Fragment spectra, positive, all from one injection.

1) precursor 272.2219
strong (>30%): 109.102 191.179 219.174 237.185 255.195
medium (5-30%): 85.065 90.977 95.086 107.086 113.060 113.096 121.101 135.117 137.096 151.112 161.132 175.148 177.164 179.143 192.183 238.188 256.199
C15H30NO3+; most likely C15H26O3 as [M+NH4]+. No structure assigned. Confidence 0.99. Elutes at 4.5 min.
Assigned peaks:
- 255.195 C15H27O3+
- 237.185 C15H25O2+
- 219.174 C15H23O+
- 191.179 C14H23+
- 179.143 C12H19O+
- 177.164 C13H21+
- 175.148 C13H19+
- 161.132 C12H17+
- 137.096 C9H13O+
- 135.117 C10H15+
- 121.101 C9H13+
- 113.096 C7H13O+
- 113.060 C6H9O2+
- 109.102 C8H13+
- 107.086 C8H11+
- 95.086 C7H11+
- 85.065 C5H9O+

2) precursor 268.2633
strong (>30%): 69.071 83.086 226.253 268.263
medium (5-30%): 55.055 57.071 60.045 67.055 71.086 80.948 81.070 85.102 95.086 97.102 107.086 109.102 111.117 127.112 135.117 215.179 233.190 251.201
Ion formula C17H34NO+; adduct and structure open. Confidence 1.00. Elutes at 4.6 min.
Structure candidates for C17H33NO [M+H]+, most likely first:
- N-[(E)-pentadec-2-enyl]acetamide, CCCCCCCCCCCCC=CCNC(C)=O (0.10)
- other (0.90)
Assigned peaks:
- 268.263 C17H34NO+ (precursor)
- 226.253 C15H32N+
- 135.117 C10H15+
- 127.112 C8H15O+
- 111.117 C8H15+
- 109.102 C8H13+
- 107.086 C8H11+
- 97.102 C7H13+
- 95.086 C7H11+
- 85.102 C6H13+
- 83.086 C6H11+
- 81.070 C6H9+
- 71.086 C5H11+
- 69.071 C5H9+
- 67.055 C5H7+
- 60.045 C2H6NO+
- 57.071 C4H9+
- 55.055 C4H7+

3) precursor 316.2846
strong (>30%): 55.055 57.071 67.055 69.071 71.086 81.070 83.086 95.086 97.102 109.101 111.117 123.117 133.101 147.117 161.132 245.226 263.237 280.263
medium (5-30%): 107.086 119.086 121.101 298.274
Ion formula C18H38NO3+; adduct and structure open. Confidence 1.00. Elutes at 4.6 min.
Assigned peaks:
- 280.263 C18H34NO+
- 263.237 C18H31O+
- 245.226 C18H29+
- 161.132 C12H17+
- 147.117 C11H15+
- 133.101 C10H13+
- 123.117 C9H15+
- 121.101 C9H13+
- 119.086 C9H11+
- 111.117 C8H15+
- 109.101 C8H13+
- 107.086 C8H11+
- 97.102 C7H13+
- 95.086 C7H11+
- 83.086 C6H11+
- 81.070 C6H9+
- 71.086 C5H11+
- 69.071 C5H9+
- 67.055 C5H7+
- 57.071 C4H9+
- 55.055 C4H7+

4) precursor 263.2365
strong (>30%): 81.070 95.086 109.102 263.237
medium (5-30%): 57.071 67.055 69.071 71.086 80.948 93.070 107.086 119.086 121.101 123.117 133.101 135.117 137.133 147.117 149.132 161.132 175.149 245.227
Ion formula C18H31O+; adduct and structure open. Confidence 1.00. May be an in-source fragment of scan 3. Elutes at 4.6 min.
Assigned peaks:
- 263.237 C18H31O+ (precursor)
- 245.227 C18H29+
- 175.149 C13H19+
- 161.132 C12H17+
- 149.132 C11H17+
- 147.117 C11H15+
- 137.133 C10H17+
- 135.117 C10H15+
- 133.101 C10H13+
- 123.117 C9H15+
- 121.101 C9H13+
- 119.086 C9H11+
- 109.102 C8H13+
- 107.086 C8H11+
- 95.086 C7H11+
- 93.070 C7H9+
- 81.070 C6H9+
- 71.086 C5H11+
- 69.071 C5H9+
- 67.055 C5H7+
- 57.071 C4H9+

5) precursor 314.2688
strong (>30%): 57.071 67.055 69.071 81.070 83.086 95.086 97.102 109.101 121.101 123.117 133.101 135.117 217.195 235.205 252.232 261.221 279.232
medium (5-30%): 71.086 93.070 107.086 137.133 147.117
Ion formula C18H36NO3+; adduct and structure open. Confidence 1.00. Elutes at 4.6 min.
Assigned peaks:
- 279.232 C18H31O2+
- 261.221 C18H29O+
- 252.232 C16H30NO+
- 235.205 C16H27O+
- 217.195 C16H25+
- 147.117 C11H15+
- 137.133 C10H17+
- 135.117 C10H15+
- 133.101 C10H13+
- 123.117 C9H15+
- 121.101 C9H13+
- 109.101 C8H13+
- 107.086 C8H11+
- 97.102 C7H13+
- 95.086 C7H11+
- 93.070 C7H9+
- 83.086 C6H11+
- 81.070 C6H9+
- 71.086 C5H11+
- 69.071 C5H9+
- 67.055 C5H7+
- 57.071 C4H9+

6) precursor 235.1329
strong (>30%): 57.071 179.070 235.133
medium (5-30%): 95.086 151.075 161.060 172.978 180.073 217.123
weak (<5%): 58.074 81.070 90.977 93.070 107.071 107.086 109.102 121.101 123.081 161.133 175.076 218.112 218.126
C14H19O3+; most likely C14H18O3 as [M+H]+. No structure assigned. Confidence 0.93. Elutes at 4.6 min.
Structure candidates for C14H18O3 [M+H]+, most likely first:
- 7-tert-butyl-5,8-dihydroxy-3,4-dihydro-2H-naphthalen-1-one, CC(C)(C)c1cc(O)c2c(c1O)C(=O)CCC2 (0.09)
- 1-(3-acetyl-5-tert-butyl-2-hydroxyphenyl)ethanone, CC(=O)c1cc(C(C)(C)C)cc(C(C)=O)c1O (0.04)
- CC(C)(C)c1cc(C(=O)O)c(O)c2c1CCC2 (0.04)
- other (0.83)
Assigned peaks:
- 235.133 C14H19O3+ (precursor)
- 217.123 C14H17O2+
- 179.070 C10H11O3+
- 161.060 C10H9O2+
- 151.075 C9H11O2+
- 95.086 C7H11+
- 93.070 C7H9+
- 81.070 C6H9+
- 57.071 C4H9+

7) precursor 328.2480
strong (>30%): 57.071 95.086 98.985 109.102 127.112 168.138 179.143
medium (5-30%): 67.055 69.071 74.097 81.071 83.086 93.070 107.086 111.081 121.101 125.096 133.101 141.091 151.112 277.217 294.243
Ion formula C18H34NO4+; adduct and structure open. Confidence 0.99. Elutes at 4.7 min.
Assigned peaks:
- 179.143 C12H19O+
- 168.138 C10H18NO+
- 151.112 C10H15O+
- 141.091 C8H13O2+
- 133.101 C10H13+
- 127.112 C8H15O+
- 125.096 C8H13O+
- 121.101 C9H13+
- 111.081 C7H11O+
- 109.102 C8H13+
- 107.086 C8H11+
- 95.086 C7H11+
- 93.070 C7H9+
- 83.086 C6H11+
- 81.071 C6H9+
- 69.071 C5H9+
- 67.055 C5H7+
- 57.071 C4H9+

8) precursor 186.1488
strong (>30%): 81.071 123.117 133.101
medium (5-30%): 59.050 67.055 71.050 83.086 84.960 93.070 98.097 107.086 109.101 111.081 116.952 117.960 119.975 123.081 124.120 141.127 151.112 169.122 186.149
Ion formula C10H20NO2+; adduct and structure open. Confidence 1.00. Elutes at 4.7 min.
Assigned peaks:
- 186.149 C10H20NO2+ (precursor)
- 169.122 C10H17O2+
- 151.112 C10H15O+
- 141.127 C9H17O+
- 133.101 C10H13+
- 123.117 C9H15+
- 123.081 C8H11O+
- 111.081 C7H11O+
- 109.101 C8H13+
- 107.086 C8H11+
- 93.070 C7H9+
- 83.086 C6H11+
- 81.071 C6H9+
- 71.050 C4H7O+
- 67.055 C5H7+
- 59.050 C3H7O+

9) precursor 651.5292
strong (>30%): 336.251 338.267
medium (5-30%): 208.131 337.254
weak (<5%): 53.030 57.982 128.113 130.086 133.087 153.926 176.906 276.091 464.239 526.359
Unassigned. Elutes at 4.7 min.

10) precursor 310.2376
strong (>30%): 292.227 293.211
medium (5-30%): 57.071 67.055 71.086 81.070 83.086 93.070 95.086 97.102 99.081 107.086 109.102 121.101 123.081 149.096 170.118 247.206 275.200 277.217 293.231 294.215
Ion formula C18H32NO3+; adduct and structure open. Confidence 1.00. Elutes at 4.7 min.
Assigned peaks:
- 293.211 C18H29O3+
- 292.227 C18H30NO2+
- 275.200 C18H27O2+
- 247.206 C17H27O+
- 170.118 C9H16NO2+
- 149.096 C10H13O+
- 123.081 C8H11O+
- 121.101 C9H13+
- 109.102 C8H13+
- 107.086 C8H11+
- 99.081 C6H11O+
- 97.102 C7H13+
- 95.086 C7H11+
- 93.070 C7H9+
- 83.086 C6H11+
- 81.070 C6H9+
- 71.086 C5H11+
- 67.055 C5H7+
- 57.071 C4H9+

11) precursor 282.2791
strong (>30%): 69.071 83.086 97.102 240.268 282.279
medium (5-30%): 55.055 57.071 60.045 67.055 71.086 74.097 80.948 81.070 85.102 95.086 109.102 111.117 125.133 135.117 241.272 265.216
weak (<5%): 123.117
Ion formula C18H36NO+; adduct and structure open. Confidence 1.00. Elutes at 4.7 min.
Structure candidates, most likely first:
- N-[(E)-hexadec-2-enyl]acetamide, CCCCCCCCCCCCCC=CCNC(C)=O as [M+H]+ (0.26)
- N-[(2S,3R)-3-hydroxyhexadecan-2-yl]acetamide, CCCCCCCCCCCCCC(O)C(C)NC(C)=O as [M+H-H2O]+ (0.08)
- other (0.66)
Assigned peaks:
- 282.279 C18H36NO+ (precursor)
- 240.268 C16H34N+
- 135.117 C10H15+
- 125.133 C9H17+
- 123.117 C9H15+
- 111.117 C8H15+
- 109.102 C8H13+
- 97.102 C7H13+
- 95.086 C7H11+
- 85.102 C6H13+
- 83.086 C6H11+
- 81.070 C6H9+
- 74.097 C4H12N+
- 71.086 C5H11+
- 69.071 C5H9+
- 67.055 C5H7+
- 60.045 C2H6NO+
- 57.071 C4H9+
- 55.055 C4H7+

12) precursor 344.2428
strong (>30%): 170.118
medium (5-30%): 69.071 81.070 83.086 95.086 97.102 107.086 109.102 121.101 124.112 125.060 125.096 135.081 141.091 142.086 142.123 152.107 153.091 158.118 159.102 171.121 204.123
Ion formula C18H34NO5+; adduct and structure open. Confidence 0.98. Elutes at 4.8 min.
Assigned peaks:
- 204.123 C9H18NO4+
- 170.118 C9H16NO2+
- 159.102 C8H15O3+
- 158.118 C8H16NO2+
- 153.091 C9H13O2+
- 152.107 C9H14NO+
- 142.123 C8H16NO+
- 142.086 C7H12NO2+
- 141.091 C8H13O2+
- 135.081 C9H11O+
- 125.096 C8H13O+
- 125.060 C7H9O2+
- 124.112 C8H14N+
- 121.101 C9H13+
- 109.102 C8H13+
- 107.086 C8H11+
- 97.102 C7H13+
- 95.086 C7H11+
- 83.086 C6H11+
- 81.070 C6H9+
- 69.071 C5H9+

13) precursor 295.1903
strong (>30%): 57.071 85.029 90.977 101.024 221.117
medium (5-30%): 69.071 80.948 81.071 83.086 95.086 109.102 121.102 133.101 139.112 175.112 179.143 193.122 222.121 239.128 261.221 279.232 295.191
Ion formula C17H27O4+; adduct and structure open. Confidence 1.00. Elutes at 4.8 min.
Assigned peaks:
- 295.191 C17H27O4+ (precursor)
- 239.128 C13H19O4+
- 221.117 C13H17O3+
- 193.122 C12H17O2+
- 179.143 C12H19O+
- 175.112 C12H15O+
- 139.112 C9H15O+
- 133.101 C10H13+
- 121.102 C9H13+
- 109.102 C8H13+
- 101.024 C4H5O3+
- 95.086 C7H11+
- 85.029 C4H5O2+
- 83.086 C6H11+
- 81.071 C6H9+
- 69.071 C5H9+
- 57.071 C4H9+

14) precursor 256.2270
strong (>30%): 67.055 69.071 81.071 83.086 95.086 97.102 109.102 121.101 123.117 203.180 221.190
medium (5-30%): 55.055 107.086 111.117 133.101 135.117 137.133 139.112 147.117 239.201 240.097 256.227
Ion formula C15H30NO2+; adduct and structure open. Confidence 1.00. Elutes at 4.8 min.
Assigned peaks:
- 256.227 C15H30NO2+ (precursor)
- 239.201 C15H27O2+
- 221.190 C15H25O+
- 203.180 C15H23+
- 139.112 C9H15O+
- 137.133 C10H17+
- 135.117 C10H15+
- 133.101 C10H13+
- 123.117 C9H15+
- 121.101 C9H13+
- 111.117 C8H15+
- 109.102 C8H13+
- 107.086 C8H11+
- 97.102 C7H13+
- 95.086 C7H11+
- 83.086 C6H11+
- 81.071 C6H9+
- 69.071 C5H9+
- 67.055 C5H7+
- 55.055 C4H7+

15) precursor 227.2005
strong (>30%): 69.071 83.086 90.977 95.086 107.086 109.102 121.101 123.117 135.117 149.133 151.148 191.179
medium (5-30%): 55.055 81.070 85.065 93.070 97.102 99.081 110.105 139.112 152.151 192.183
Ion formula C14H27O2+; adduct and structure open. Confidence 1.00. Elutes at 4.8 min.
Assigned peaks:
- 191.179 C14H23+
- 151.148 C11H19+
- 149.133 C11H17+
- 139.112 C9H15O+
- 123.117 C9H15+
- 121.101 C9H13+
- 109.102 C8H13+
- 107.086 C8H11+
- 99.081 C6H11O+
- 97.102 C7H13+
- 95.086 C7H11+
- 93.070 C7H9+
- 85.065 C5H9O+
- 83.086 C6H11+
- 81.070 C6H9+
- 69.071 C5H9+
- 55.055 C4H7+

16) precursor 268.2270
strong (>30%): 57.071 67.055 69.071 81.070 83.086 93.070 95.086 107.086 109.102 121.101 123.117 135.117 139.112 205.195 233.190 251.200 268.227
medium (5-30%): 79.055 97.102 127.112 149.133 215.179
Ion formula C16H30NO2+; adduct and structure open. Confidence 1.00. Elutes at 4.8 min.
Assigned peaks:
- 268.227 C16H30NO2+ (precursor)
- 251.200 C16H27O2+
- 233.190 C16H25O+
- 215.179 C16H23+
- 205.195 C15H25+
- 149.133 C11H17+
- 139.112 C9H15O+
- 135.117 C10H15+
- 127.112 C8H15O+
- 123.117 C9H15+
- 121.101 C9H13+
- 109.102 C8H13+
- 107.086 C8H11+
- 97.102 C7H13+
- 95.086 C7H11+
- 93.070 C7H9+
- 83.086 C6H11+
- 81.070 C6H9+
- 79.055 C6H7+
- 69.071 C5H9+
- 67.055 C5H7+
- 57.071 C4H9+

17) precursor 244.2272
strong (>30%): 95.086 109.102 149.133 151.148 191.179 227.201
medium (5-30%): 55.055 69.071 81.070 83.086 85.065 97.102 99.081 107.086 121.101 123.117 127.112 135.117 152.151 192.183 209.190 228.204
Ion formula C14H30NO2+; adduct and structure open. Confidence 1.00. Elutes at 4.9 min.
Assigned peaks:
- 227.201 C14H27O2+
- 209.190 C14H25O+
- 191.179 C14H23+
- 151.148 C11H19+
- 149.133 C11H17+
- 127.112 C8H15O+
- 123.117 C9H15+
- 121.101 C9H13+
- 109.102 C8H13+
- 107.086 C8H11+
- 99.081 C6H11O+
- 97.102 C7H13+
- 95.086 C7H11+
- 85.065 C5H9O+
- 83.086 C6H11+
- 81.070 C6H9+
- 69.071 C5H9+
- 55.055 C4H7+

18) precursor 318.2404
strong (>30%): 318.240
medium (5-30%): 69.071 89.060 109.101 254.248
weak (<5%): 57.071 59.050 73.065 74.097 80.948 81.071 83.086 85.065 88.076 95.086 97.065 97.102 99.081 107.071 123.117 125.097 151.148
Ion formula C18H33NNaO2+; adduct and structure open. This ion alone may not settle the call. Confidence 0.94. Elutes at 4.9 min.
Assigned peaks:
- 318.240 C18H33NNaO2+ (precursor)
- 254.248 C16H32NO+
- 151.148 C11H19+
- 125.097 C8H13O+
- 123.117 C9H15+
- 109.101 C8H13+
- 99.081 C6H11O+
- 97.102 C7H13+
- 97.065 C6H9O+
- 95.086 C7H11+
- 88.076 C4H10NO+
- 85.065 C5H9O+
- 83.086 C6H11+
- 81.071 C6H9+
- 74.097 C4H12N+
- 73.065 C4H9O+
- 69.071 C5H9+
- 59.050 C3H7O+
- 57.071 C4H9+

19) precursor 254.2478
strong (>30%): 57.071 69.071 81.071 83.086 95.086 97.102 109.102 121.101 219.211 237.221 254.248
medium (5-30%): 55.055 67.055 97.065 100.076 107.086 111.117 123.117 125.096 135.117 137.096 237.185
Ion formula C16H32NO+; adduct and structure open. Class: Fatty Acyls. Confidence 1.00. Elutes at 4.9 min.
Assigned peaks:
- 254.248 C16H32NO+ (precursor)
- 237.221 C16H29O+
- 219.211 C16H27+
- 137.096 C9H13O+
- 135.117 C10H15+
- 125.096 C8H13O+
- 123.117 C9H15+
- 121.101 C9H13+
- 111.117 C8H15+
- 109.102 C8H13+
- 107.086 C8H11+
- 100.076 C5H10NO+
- 97.102 C7H13+
- 97.065 C6H9O+
- 95.086 C7H11+
- 83.086 C6H11+
- 81.071 C6H9+
- 69.071 C5H9+
- 67.055 C5H7+
- 57.071 C4H9+
- 55.055 C4H7+

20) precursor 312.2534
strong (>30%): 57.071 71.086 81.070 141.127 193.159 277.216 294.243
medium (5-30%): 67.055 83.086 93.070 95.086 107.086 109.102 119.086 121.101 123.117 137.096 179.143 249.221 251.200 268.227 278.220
Ion formula C18H34NO3+; adduct and structure open. Confidence 1.00. Elutes at 4.9 min.
Assigned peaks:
- 294.243 C18H32NO2+
- 277.216 C18H29O2+
- 268.227 C16H30NO2+
- 249.221 C17H29O+
- 193.159 C13H21O+
- 179.143 C12H19O+
- 141.127 C9H17O+
- 137.096 C9H13O+
- 123.117 C9H15+
- 121.101 C9H13+
- 119.086 C9H11+
- 109.102 C8H13+
- 107.086 C8H11+
- 95.086 C7H11+
- 93.070 C7H9+
- 83.086 C6H11+
- 81.070 C6H9+
- 71.086 C5H11+
- 67.055 C5H7+
- 57.071 C4H9+

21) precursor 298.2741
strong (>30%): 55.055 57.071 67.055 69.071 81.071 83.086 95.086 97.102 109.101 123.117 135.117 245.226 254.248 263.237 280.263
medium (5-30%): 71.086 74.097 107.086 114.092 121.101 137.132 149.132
Ion formula C18H36NO2+; adduct and structure open. Confidence 1.00. Elutes at 4.9 min.
Assigned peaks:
- 280.263 C18H34NO+
- 263.237 C18H31O+
- 254.248 C16H32NO+
- 245.226 C18H29+
- 149.132 C11H17+
- 137.132 C10H17+
- 135.117 C10H15+
- 123.117 C9H15+
- 121.101 C9H13+
- 114.092 C6H12NO+
- 109.101 C8H13+
- 107.086 C8H11+
- 97.102 C7H13+
- 95.086 C7H11+
- 83.086 C6H11+
- 81.071 C6H9+
- 74.097 C4H12N+
- 71.086 C5H11+
- 69.071 C5H9+
- 67.055 C5H7+
- 57.071 C4H9+
- 55.055 C4H7+

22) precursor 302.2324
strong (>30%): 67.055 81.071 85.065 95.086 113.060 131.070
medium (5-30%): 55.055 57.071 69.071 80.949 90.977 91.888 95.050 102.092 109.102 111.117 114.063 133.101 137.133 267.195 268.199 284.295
C16H32NO4+; most likely C16H28O4 as [M+NH4]+. No structure assigned. Confidence 0.97. Elutes at 5.0 min.
Assigned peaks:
- 267.195 C16H27O3+
- 137.133 C10H17+
- 133.101 C10H13+
- 131.070 C6H11O3+
- 113.060 C6H9O2+
- 111.117 C8H15+
- 109.102 C8H13+
- 95.086 C7H11+
- 95.050 C6H7O+
- 85.065 C5H9O+
- 81.071 C6H9+
- 69.071 C5H9+
- 67.055 C5H7+
- 57.071 C4H9+
- 55.055 C4H7+

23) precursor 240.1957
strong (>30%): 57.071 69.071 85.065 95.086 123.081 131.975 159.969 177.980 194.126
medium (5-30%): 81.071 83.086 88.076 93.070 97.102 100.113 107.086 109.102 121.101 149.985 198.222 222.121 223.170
Ion formula C14H26NO2+; adduct and structure open. Confidence 0.98. Elutes at 5.0 min.
Assigned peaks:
- 223.170 C14H23O2+
- 123.081 C8H11O+
- 121.101 C9H13+
- 109.102 C8H13+
- 107.086 C8H11+
- 97.102 C7H13+
- 95.086 C7H11+
- 93.070 C7H9+
- 85.065 C5H9O+
- 83.086 C6H11+
- 81.071 C6H9+
- 69.071 C5H9+
- 57.071 C4H9+

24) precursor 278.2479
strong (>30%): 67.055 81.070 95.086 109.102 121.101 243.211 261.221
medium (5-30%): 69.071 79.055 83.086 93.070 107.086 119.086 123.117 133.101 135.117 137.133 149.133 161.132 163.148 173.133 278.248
Ion formula C18H32NO+; adduct and structure open. Confidence 0.98. Elutes at 5.0 min.
Assigned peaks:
- 278.248 C18H32NO+ (precursor)
- 261.221 C18H29O+
- 243.211 C18H27+
- 163.148 C12H19+
- 161.132 C12H17+
- 149.133 C11H17+
- 137.133 C10H17+
- 135.117 C10H15+
- 133.101 C10H13+
- 123.117 C9H15+
- 121.101 C9H13+
- 119.086 C9H11+
- 109.102 C8H13+
- 107.086 C8H11+
- 95.086 C7H11+
- 93.070 C7H9+
- 83.086 C6H11+
- 81.070 C6H9+
- 79.055 C6H7+
- 69.071 C5H9+
- 67.055 C5H7+

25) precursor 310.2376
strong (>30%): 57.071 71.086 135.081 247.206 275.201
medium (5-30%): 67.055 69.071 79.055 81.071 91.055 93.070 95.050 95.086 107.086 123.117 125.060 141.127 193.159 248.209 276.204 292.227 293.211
Ion formula C18H32NO3+; adduct and structure open. Confidence 0.99. Elutes at 5.0 min.
Assigned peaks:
- 293.211 C18H29O3+
- 275.201 C18H27O2+
- 247.206 C17H27O+
- 193.159 C13H21O+
- 141.127 C9H17O+
- 135.081 C9H11O+
- 125.060 C7H9O2+
- 123.117 C9H15+
- 107.086 C8H11+
- 95.086 C7H11+
- 95.050 C6H7O+
- 93.070 C7H9+
- 91.055 C7H7+
- 81.071 C6H9+
- 79.055 C6H7+
- 71.086 C5H11+
- 69.071 C5H9+
- 67.055 C5H7+
- 57.071 C4H9+

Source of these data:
Instrument: Q Exactive
Study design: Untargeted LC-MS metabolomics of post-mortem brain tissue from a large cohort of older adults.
Run details: run type: blank
Dataset: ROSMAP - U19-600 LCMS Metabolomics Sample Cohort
